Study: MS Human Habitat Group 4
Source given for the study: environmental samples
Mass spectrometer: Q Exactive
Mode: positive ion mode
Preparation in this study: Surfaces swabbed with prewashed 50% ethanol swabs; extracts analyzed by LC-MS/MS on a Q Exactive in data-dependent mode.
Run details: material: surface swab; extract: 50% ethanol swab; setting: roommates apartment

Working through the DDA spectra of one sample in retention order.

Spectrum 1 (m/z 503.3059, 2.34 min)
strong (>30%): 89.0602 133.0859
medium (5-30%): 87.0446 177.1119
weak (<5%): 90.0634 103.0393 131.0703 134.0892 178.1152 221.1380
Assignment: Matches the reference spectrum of undecaethylene glycol. Formula C22H46O12, ion [M+H]+, structure C(COCCOCCOCCOCCOCCOCCOCCOCCOCCO)OCCO. A positional isomer or stereoisomer could give the same spectrum.
Peaks:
- 221.1380 C10H21O5+ from *CCOCCOCCOCCOCCO
- 177.1119 C8H17O4+ from *CCOCCOCCOCCO
- 131.0703 C6H11O3+
- 89.0602 C4H9O2+ from *CCOCCO
- 87.0446 C4H7O2+

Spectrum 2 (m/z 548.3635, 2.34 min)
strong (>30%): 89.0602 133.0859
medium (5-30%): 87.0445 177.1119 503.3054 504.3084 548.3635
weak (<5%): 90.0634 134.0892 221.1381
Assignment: Ion C24H54NO12+, likely [M+NH4]+ of C24H50O12; structure open. Class: Organooxygen compounds. Estimated probability 0.94.
Possible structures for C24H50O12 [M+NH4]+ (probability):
- CCOCCOCCOCCOCCOCCOCCOCCOCCOCCOCCOCCO (in silico), p=0.13
- none of these, p=0.87
Peaks:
- 548.3635 C24H54NO12+ precursor
- 503.3054 C22H47O12+ loss of C2H7N
- 221.1381 C10H21O5+
- 177.1119 C8H17O4+
- 89.0602 C4H9O2+
- 87.0445 C4H7O2+

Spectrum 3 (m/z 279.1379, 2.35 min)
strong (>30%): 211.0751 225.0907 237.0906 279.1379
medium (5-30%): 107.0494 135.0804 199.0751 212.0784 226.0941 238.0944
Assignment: Composition C19H19O2+; not identified further. Estimated probability 0.99.
Peaks:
- 279.1379 C19H19O2+ precursor
- 237.0906 C16H13O2+ loss of C3H6
- 225.0907 C15H13O2+ loss of C4H6
- 211.0751 C14H11O2+ loss of C5H8
- 199.0751 C13H11O2+ loss of C6H8
- 135.0804 C9H11O+ loss of C10H8O
- 107.0494 C7H7O+ loss of C12H12O

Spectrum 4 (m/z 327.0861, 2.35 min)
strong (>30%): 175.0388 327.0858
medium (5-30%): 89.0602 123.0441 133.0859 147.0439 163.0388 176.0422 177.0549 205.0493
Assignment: Composition C18H15O6+; not identified further. Estimated probability 1.00.
Peaks:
- 327.0858 C18H15O6+ precursor
- 205.0493 C11H9O4+ loss of C7H6O2
- 177.0549 C10H9O3+ loss of C8H6O3
- 175.0388 C10H7O3+ loss of C8H8O3
- 163.0388 C9H7O3+ loss of C9H8O3
- 147.0439 C9H7O2+ loss of C9H8O4
- 123.0441 C7H7O2+

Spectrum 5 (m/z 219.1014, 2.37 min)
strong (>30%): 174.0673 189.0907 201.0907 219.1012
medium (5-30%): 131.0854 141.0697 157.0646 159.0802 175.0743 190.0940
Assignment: Composition C13H15O3+; not identified further. Estimated probability 1.00.
Peaks:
- 219.1012 C13H15O3+ precursor
- 201.0907 C13H13O2+ loss of H2O
- 189.0907 C12H13O2+ loss of CH2O
- 174.0673 C11H10O2+•
- 159.0802 C11H11O+ loss of C2H4O2
- 157.0646 C11H9O+ loss of C2H6O2
- 141.0697 C11H9+ loss of C2H6O3
- 131.0854 C10H11+ loss of C3H4O3

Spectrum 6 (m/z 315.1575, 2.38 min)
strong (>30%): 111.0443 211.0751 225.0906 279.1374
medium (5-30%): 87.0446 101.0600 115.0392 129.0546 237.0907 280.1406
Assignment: Ion C19H23O4+, likely [M+H]+ of C19H22O4; structure open. Estimated probability 0.92.
Possible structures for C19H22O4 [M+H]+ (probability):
- Oc1ccc2cc1Oc1ccc(cc1)CCC(O)CC(O)CC2, p=0.31
- Oc1ccc2cc1Oc1ccc(cc1)CCCCC(O)C(O)C2 (in silico), p=0.04
- Oc1ccc2cc1Oc1ccc(cc1)C(O)CCCC(O)CC2, p=0.04
- Oc1ccc2cc1Oc1ccc(cc1)C(O)CC(O)CCCC2, p=0.03
- none of these, p=0.58
Peaks:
- 279.1374 C19H19O2+ loss of 2 H2O
- 237.0907 C16H13O2+ loss of C3H10O2
- 225.0906 C15H13O2+ loss of C4H10O2
- 211.0751 C14H11O2+ loss of C5H12O2
- 129.0546 C6H9O3+ loss of C13H14O
- 115.0392 C5H7O3+
- 111.0443 C6H7O2+
- 101.0600 C5H9O2+
- 87.0446 C4H7O2+

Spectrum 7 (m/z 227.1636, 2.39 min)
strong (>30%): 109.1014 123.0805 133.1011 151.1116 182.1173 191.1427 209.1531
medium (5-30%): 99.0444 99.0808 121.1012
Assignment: Ion C13H23O3+, likely [M+H]+ of C13H22O3; structure open. Estimated probability 0.97.
Peaks:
- 209.1531 C13H21O2+ loss of H2O
- 191.1427 C13H19O+ loss of 2 H2O
- 151.1116 C10H15O+ loss of C3H8O2
- 123.0805 C8H11O+ loss of C5H12O2
- 121.1012 C9H13+ loss of C4H10O3
- 109.1014 C8H13+ loss of C5H10O3
- 99.0808 C6H11O+ loss of C7H12O2
- 99.0444 C5H7O2+ loss of C8H16O

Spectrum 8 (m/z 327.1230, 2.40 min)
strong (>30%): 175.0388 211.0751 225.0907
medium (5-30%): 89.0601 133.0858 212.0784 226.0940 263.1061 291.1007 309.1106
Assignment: Composition C19H19O5+; not identified further. Estimated probability 0.99.
Peaks:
- 291.1007 C19H15O3+ loss of 2 H2O
- 263.1061 C18H15O2+ loss of CH2O2 + H2O
- 225.0907 C15H13O2+ loss of C4H6O3
- 211.0751 C14H11O2+ loss of C5H8O3
- 175.0388 C10H7O3+ loss of C9H12O2

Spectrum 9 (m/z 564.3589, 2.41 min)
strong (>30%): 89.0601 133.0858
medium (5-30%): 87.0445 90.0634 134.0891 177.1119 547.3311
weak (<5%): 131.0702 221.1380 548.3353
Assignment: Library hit: dodecaethylene glycol; C24H50O13; [M+NH4]+; C(COCCOCCOCCO)OCCOCCOCCOCCOCCOCCOCCOCCO.
Peaks:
- 547.3311 C24H51O13+ loss of NH3
- 221.1380 C10H21O5+ from *CCOCCOCCOCCOCCO
- 177.1119 C8H17O4+ from *CCOCCOCCOCCO
- 131.0702 C6H11O3+
- 89.0601 C4H9O2+ from *CCOCCO
- 87.0445 C4H7O2+

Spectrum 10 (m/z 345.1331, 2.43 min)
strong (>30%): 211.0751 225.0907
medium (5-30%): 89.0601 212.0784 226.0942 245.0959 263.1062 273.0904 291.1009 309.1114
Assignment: Ion C19H21O6+, likely [M+H]+ of C19H20O6; structure open. Estimated probability 0.97.
Possible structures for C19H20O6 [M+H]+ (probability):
- carpinontriol B, O=C1CCc2ccc(O)c(c2)-c2cc(ccc2O)CC(O)C(O)C1O, p=0.13
- Carpinontriol A, O=C1CC(O)C(O)Cc2ccc(O)c(c2)-c2cc(ccc2O)CC1O, p=0.11
- O=C1CC(O)Cc2ccc(O)c(c2)-c2cc(ccc2O)CC(O)C1O, p=0.04
- none of these, p=0.72
Peaks:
- 309.1114 C19H17O4+ loss of 2 H2O
- 291.1009 C19H15O3+ loss of 3 H2O
- 273.0904 C19H13O2+ loss of H8O4
- 263.1062 C18H15O2+ loss of CH6O4
- 245.0959 C18H13O+ loss of CH8O5
- 225.0907 C15H13O2+ loss of C4H8O4
- 211.0751 C14H11O2+ loss of C5H10O4
- 89.0601 C4H9O2+

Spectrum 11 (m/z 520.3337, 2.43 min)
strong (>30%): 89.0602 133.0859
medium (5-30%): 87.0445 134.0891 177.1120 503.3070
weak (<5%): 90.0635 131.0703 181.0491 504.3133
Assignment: undecaethylene glycol, C22H46O12, [M+NH4]+, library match (level 2). SMILES OCCOCCOCCOCCOCCOCCOCCOCCOCCOCCOCCO No standard was run, so an isomer is possible.
Peaks:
- 503.3070 C22H47O12+ loss of NH3
- 177.1120 C8H17O4+ from *CCOCCOCCOCCO
- 131.0703 C6H11O3+
- 89.0602 C4H9O2+ from *CCOCCO
- 87.0445 C4H7O2+

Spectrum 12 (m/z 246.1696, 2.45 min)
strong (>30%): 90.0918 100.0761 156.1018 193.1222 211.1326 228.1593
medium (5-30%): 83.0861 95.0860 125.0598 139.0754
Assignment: Composition C12H24NO4+; not identified further. Estimated probability 1.00.
Peaks:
- 228.1593 C12H22NO3+ loss of H2O
- 211.1326 C12H19O3+ loss of H2O + NH3
- 193.1222 C12H17O2+ loss of 2 H2O + NH3
- 156.1018 C8H14NO2+ loss of C4H10O2
- 125.0598 C7H9O2+ loss of C5H15NO2
- 100.0761 C5H10NO+ loss of C7H14O3
- 95.0860 C7H11+ loss of C5H13NO4
- 90.0918 C4H12NO+ loss of C8H12O3
- 83.0861 C6H11+ loss of C6H13NO4

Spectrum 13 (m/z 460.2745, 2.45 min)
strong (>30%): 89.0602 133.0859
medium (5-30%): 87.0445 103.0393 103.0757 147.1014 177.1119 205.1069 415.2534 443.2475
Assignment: Ion C19H42NO11+, likely [M+NH4]+ of C19H38O11; structure open. Class: Carboxylic acids and derivatives. Estimated probability 0.96.
Possible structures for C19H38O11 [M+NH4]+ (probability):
- O=C(O)CCOCCOCCOCCOCCOCCOCCOCCOCCO, p=0.11
- COC(=O)COCCOCCOCCOCCOCCOCCOCCOCCO, p=0.09
- none of these, p=0.80
Peaks:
- 443.2475 C19H39O11+ loss of NH3
- 415.2534 C18H39O10+ loss of CH3NO
- 205.1069 C9H17O5+
- 177.1119 C8H17O4+
- 147.1014 C7H15O3+
- 103.0757 C5H11O2+
- 103.0393 C4H7O3+
- 89.0602 C4H9O2+
- 87.0445 C4H7O2+

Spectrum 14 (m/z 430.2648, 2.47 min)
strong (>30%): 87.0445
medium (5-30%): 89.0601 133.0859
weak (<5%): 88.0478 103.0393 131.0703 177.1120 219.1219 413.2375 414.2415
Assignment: Ion C18H40NO10+, likely [M+NH4]+ of C18H36O10; structure open. Estimated probability 1.00.
Possible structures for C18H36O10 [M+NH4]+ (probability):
- CC(=O)OCCOCCOCCOCCOCCOCCOCCOCCO (in silico), p=0.19
- OCCOCCOCCOC=COCCOCCOCCOCCOCCO, p=0.04
- none of these, p=0.77
Peaks:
- 413.2375 C18H37O10+ loss of NH3
- 177.1120 C8H17O4+
- 89.0601 C4H9O2+
- 87.0445 C4H7O2+

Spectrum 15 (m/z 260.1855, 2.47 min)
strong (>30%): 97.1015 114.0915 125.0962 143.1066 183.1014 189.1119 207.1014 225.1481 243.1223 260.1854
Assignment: Composition C13H26NO4+; not identified further. Estimated probability 0.99.
Peaks:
- 260.1854 C13H26NO4+ precursor
- 225.1481 C13H21O3+ loss of H2O + NH3
- 189.1119 C9H17O4+ loss of C4H9N
- 183.1014 C10H15O3+ loss of C3H11NO
- 143.1066 C8H15O2+ loss of C5H11NO2
- 125.0962 C8H13O+ loss of C5H13NO3
- 97.1015 C7H13+ loss of C6H13NO4

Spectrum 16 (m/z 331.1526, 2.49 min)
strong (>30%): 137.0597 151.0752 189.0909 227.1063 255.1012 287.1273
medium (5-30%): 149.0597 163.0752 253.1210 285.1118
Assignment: Ion C19H23O5+, likely [M+H]+ of C19H22O5; structure open. Estimated probability 0.97.
Peaks:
- 287.1273 C17H19O4+ loss of C2H4O
- 285.1118 C17H17O4+ loss of C2H6O
- 255.1012 C16H15O3+ loss of C3H8O2
- 227.1063 C15H15O2+ loss of C4H8O3
- 189.0909 C12H13O2+ loss of C7H10O3
- 163.0752 C10H11O2+ loss of C9H12O3
- 151.0752 C9H11O2+ loss of C10H12O3
- 149.0597 C9H9O2+ loss of C10H14O3
- 137.0597 C8H9O2+ loss of C11H14O3

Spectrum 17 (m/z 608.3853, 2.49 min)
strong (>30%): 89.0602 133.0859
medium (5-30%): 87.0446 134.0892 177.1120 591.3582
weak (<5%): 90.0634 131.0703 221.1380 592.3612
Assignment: HO-PEG13-OH, C26H54O14, [M+NH4]+, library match (level 2). SMILES C(COCCOCCOCCOCCOCCOCCOCCOCCOCCOCCO)OCCOCCO.
Peaks:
- 221.1380 C10H21O5+ from *CCOCCOCCOCCOCCO
- 177.1120 C8H17O4+ from *CCOCCOCCOCCO
- 89.0602 C4H9O2+ from *CCOCCO
- 87.0446 C4H7O2+

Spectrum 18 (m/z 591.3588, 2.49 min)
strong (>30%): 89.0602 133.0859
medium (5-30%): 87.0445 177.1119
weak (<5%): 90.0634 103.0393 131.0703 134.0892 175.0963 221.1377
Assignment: [M+H]+ of HO-PEG13-OH (C26H54O14); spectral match. O(CCOCCOCCO)CCOCCOCCOCCOCCOCCOCCOCCOCCOCCO A positional isomer or stereoisomer could give the same spectrum.
Peaks:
- 221.1377 C10H21O5+ from *CCOCCOCCOCCOCCO
- 177.1119 C8H17O4+ from *CCOCCOCCOCCO
- 175.0963 C8H15O4+
- 131.0703 C6H11O3+
- 89.0602 C4H9O2+ from *CCOCCO
- 87.0445 C4H7O2+

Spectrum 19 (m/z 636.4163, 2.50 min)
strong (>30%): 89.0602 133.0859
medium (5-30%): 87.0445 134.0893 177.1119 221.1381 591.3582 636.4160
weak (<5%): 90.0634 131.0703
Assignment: Ion C28H62NO14+, likely [M+NH4]+ of C28H58O14; structure open. Estimated probability 0.94.
Possible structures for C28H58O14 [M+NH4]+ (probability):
- CCOCCOCCOCCOCCOCCOCCOCCOCCOCCOCCOCCOCCOCCO, p=0.19
- OCCOCCOCCOCCOCCOCCOCCCCOCCOCCOCCOCCOCCOCCO (in silico), p=0.13
- none of these, p=0.68
Peaks:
- 636.4160 C28H62NO14+ precursor
- 591.3582 C26H55O14+ loss of C2H7N
- 221.1381 C10H21O5+
- 177.1119 C8H17O4+
- 131.0703 C6H11O3+
- 89.0602 C4H9O2+
- 87.0445 C4H7O2+

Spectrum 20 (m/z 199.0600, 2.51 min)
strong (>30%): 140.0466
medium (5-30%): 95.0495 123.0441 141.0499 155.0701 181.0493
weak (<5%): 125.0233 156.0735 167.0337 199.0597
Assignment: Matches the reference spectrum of Syringic acid. Formula C9H10O5, ion [M+H]+, structure COc1cc(C(=O)O)cc(OC)c1O. Regioisomers cannot be ruled out by MS2.
Peaks:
- 199.0597 C9H11O5+ precursor
- 181.0493 C9H9O4+ loss of H2O
- 167.0337 C8H7O4+ loss of CH4O
- 155.0701 C8H11O3+ loss of CO2
- 140.0466 C7H8O3+•
- 125.0233 C6H5O3+ loss of C3H6O2
- 123.0441 C7H7O2+ loss of C2H4O3
- 95.0495 C6H7O+ loss of C3H4O4

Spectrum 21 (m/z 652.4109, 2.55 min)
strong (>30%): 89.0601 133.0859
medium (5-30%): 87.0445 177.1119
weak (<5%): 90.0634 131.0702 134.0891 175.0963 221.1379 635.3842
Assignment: Tentative: HO-PEG14-OH (C28H58O15, [M+NH4]+), OCCOCCOCCOCCOCCOCCOCCOCCOCCOCCOCCOCCOCCOCCO, or a close isomer.
Peaks:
- 221.1379 C10H21O5+
- 177.1119 C8H17O4+
- 175.0963 C8H15O4+
- 131.0702 C6H11O3+
- 89.0601 C4H9O2+
- 87.0445 C4H7O2+

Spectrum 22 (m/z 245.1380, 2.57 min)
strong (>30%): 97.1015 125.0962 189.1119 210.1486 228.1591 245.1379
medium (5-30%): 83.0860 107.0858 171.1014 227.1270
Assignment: Composition C12H21O5+; not identified further. Estimated probability 0.99.
Peaks:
- 245.1379 C12H21O5+ precursor
- 227.1270 C12H19O4+ loss of H2O
- 189.1119 C9H17O4+ loss of C3H4O
- 171.1014 C9H15O3+ loss of C3H6O2
- 125.0962 C8H13O+ loss of C4H8O4
- 107.0858 C8H11+ loss of C4H10O5
- 97.1015 C7H13+ loss of C5H8O5
- 83.0860 C6H11+ loss of C6H10O5

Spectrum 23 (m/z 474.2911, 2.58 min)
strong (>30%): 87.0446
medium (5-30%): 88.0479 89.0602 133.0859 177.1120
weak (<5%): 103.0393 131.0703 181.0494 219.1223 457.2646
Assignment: Ion C20H44NO11+, likely [M+NH4]+ of C20H40O11; structure open. Estimated probability 1.00.
Possible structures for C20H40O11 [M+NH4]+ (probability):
- CC(=O)OCCOCCOCCOCCOCCOCCOCCOCCOCCO (in silico), p=0.23
- none of these, p=0.77
Peaks:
- 177.1120 C8H17O4+
- 89.0602 C4H9O2+
- 87.0446 C4H7O2+

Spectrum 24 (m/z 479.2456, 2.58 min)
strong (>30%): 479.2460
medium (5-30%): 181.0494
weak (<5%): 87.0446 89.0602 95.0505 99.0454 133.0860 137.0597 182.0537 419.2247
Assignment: Ion C20H40NaO11+, likely [M+Na]+ of C20H40O11; structure open. Class: Organooxygen compounds. Another ion of the same compound would help confirm this. Estimated probability 0.93.
Peaks:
- 479.2460 C20H40NaO11+ precursor
- 419.2247 C18H36NaO9+ loss of C2H4O2
- 181.0494 C9H9O4+
- 137.0597 C8H9O2+
- 89.0602 C4H9O2+
- 87.0446 C4H7O2+

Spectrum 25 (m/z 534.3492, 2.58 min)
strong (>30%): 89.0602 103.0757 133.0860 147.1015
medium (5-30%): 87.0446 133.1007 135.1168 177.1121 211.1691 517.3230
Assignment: Ion C23H52NO12+, likely [M+NH4]+ of C23H48O12; structure open. Estimated probability 1.00.
Possible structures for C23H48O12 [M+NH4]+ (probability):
- COCCOCCOCCOCCOCCOCCOCCOCCOCCOCCOCCO, p=0.47
- none of these, p=0.53
Peaks:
- 517.3230 C23H49O12+ loss of NH3
- 211.1691 C13H23O2+
- 177.1121 C8H17O4+
- 147.1015 C7H15O3+
- 135.1168 C10H15+
- 103.0757 C5H11O2+
- 89.0602 C4H9O2+
- 87.0446 C4H7O2+

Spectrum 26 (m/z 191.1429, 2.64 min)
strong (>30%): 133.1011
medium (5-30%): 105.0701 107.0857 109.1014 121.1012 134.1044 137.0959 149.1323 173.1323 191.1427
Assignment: Composition C13H19O+; not identified further. Estimated probability 1.00.
Peaks:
- 191.1427 C13H19O+ precursor
- 173.1323 C13H17+ loss of H2O
- 149.1323 C11H17+ loss of C2H2O
- 137.0959 C9H13O+ loss of C4H6
- 121.1012 C9H13+ loss of C4H6O
- 109.1014 C8H13+ loss of C5H6O
- 107.0857 C8H11+ loss of C5H8O
- 105.0701 C8H9+ loss of C5H10O

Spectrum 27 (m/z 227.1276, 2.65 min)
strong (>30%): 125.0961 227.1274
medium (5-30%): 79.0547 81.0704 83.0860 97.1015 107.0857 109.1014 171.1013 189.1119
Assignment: Composition C12H19O4+; not identified further. Estimated probability 1.00.
Peaks:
- 227.1274 C12H19O4+ precursor
- 189.1119 C9H17O4+ loss of C3H2
- 171.1013 C9H15O3+ loss of C3H4O
- 125.0961 C8H13O+ loss of C4H6O3
- 109.1014 C8H13+ loss of C4H6O4
- 107.0857 C8H11+ loss of C4H8O4
- 97.1015 C7H13+ loss of C5H6O4
- 83.0860 C6H11+ loss of C6H8O4
- 81.0704 C6H9+ loss of C6H10O4
- 79.0547 C6H7+ loss of C6H12O4

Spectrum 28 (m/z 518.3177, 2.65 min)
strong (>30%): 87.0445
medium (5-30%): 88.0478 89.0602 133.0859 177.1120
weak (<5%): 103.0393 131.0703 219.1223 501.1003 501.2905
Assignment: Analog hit: undecaethylene glycol | OCCOCCOCCOCCOCCOCCOCCOCCOCCOCCOCCO | [M+NH4]+ | delta -2.0157 | -H2. So [M+NH4]+ of C22H44O12. Probably two fewer hydrogens (one more ring or double bond); the site is not known. Treat the relationship as a lead only.
Peaks:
- 501.2905 C22H45O12+ loss of NH3
- 219.1223 C10H19O5+
- 177.1120 C8H17O4+
- 131.0703 C6H11O3+
- 89.0602 C4H9O2+
- 87.0445 C4H7O2+

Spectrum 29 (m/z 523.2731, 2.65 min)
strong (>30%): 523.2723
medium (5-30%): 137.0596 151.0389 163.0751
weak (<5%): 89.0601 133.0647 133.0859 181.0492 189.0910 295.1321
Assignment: Ion C22H44NaO12+, likely [M+Na]+ of C22H44O12; structure open. Another ion of the same compound would help confirm this. Estimated probability 0.91.
Peaks:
- 523.2723 C22H44NaO12+ precursor
- 189.0910 C12H13O2+
- 181.0492 C9H9O4+
- 163.0751 C10H11O2+
- 151.0389 C8H7O3+
- 137.0596 C8H9O2+
- 133.0647 C9H9O+
- 89.0601 C4H9O2+

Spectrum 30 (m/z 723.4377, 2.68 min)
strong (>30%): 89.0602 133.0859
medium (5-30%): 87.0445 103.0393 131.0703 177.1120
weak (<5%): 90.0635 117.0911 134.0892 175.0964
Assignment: C32H66O17, seen as [M+H]+; assigned to HO-PEG16-OH, OCCOCCOCCOCCOCCOCCOCCOCCOCCOCCOCCOCCOCCOCCOCCOCCO. Class: Organooxygen compounds. Estimated probability 0.95.
Possible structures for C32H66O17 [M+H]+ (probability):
- HO-PEG16-OH, OCCOCCOCCOCCOCCOCCOCCOCCOCCOCCOCCOCCOCCOCCOCCOCCO, p=0.95
- none of these, p=0.05
Peaks:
- 177.1120 C8H17O4+ from *CCOCCOCCOCCO
- 131.0703 C6H11O3+
- 103.0393 C4H7O3+
- 89.0602 C4H9O2+ from *CCOCCO
- 87.0445 C4H7O2+
